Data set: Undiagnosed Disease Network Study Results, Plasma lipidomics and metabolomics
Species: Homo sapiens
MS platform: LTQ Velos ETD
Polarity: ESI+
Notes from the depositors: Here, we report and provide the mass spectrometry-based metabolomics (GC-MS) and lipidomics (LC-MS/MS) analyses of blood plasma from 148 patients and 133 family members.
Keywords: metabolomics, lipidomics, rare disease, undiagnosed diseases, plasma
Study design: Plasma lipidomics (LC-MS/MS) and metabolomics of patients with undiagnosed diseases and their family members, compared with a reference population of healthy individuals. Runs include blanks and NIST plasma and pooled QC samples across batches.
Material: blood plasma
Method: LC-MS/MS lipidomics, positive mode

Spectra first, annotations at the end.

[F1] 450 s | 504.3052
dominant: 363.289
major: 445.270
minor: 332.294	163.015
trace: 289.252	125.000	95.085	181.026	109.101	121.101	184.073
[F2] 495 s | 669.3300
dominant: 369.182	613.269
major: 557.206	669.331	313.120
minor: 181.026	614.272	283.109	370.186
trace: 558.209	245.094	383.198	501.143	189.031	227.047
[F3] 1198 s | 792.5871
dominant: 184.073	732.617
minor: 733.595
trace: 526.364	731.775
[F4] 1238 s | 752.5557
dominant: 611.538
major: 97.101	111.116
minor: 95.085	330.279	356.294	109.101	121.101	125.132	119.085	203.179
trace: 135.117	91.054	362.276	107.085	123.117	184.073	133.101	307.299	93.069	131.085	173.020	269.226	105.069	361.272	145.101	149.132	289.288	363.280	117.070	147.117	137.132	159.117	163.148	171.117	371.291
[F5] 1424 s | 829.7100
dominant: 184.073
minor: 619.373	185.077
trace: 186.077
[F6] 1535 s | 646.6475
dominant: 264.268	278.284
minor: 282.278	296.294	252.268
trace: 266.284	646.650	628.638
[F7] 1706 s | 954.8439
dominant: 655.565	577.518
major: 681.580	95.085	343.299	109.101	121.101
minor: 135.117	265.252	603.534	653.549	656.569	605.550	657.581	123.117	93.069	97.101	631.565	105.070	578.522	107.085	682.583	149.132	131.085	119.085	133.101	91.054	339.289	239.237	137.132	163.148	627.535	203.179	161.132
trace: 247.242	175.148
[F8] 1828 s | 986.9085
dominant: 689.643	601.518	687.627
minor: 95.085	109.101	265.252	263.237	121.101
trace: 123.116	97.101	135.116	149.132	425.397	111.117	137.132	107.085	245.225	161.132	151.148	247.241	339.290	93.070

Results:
F1 (504.3052): lysophosphatidylethanolamine; LPE 20:3; C25H46NO7P; [M+H]+.
F2 (669.3300): The ion is best explained as C36H42FN8O4+.
F3 (792.5871): Lipid: PC O-38:6 (C46H82NO7P, [M+H]+).
F4 (752.5557): Ion formula C43H79NO7P+; adduct and structure open.
F5 (829.7100): Fragments are those of a sphingomyelin. Mass fits SM 43:1;O2, C48H97N2O6P, as [M+H]+.
F6 (646.6475): Lipid: Cer 43:1;O2 (C43H85NO3, [M+H-H2O]+).
F7 (954.8439): triacylglycerol; TG 58:5; C61H108O6; [M+NH4]+.
F8 (986.9085): Lipid: TG 60:3 (C63H116O6, [M+NH4]+).
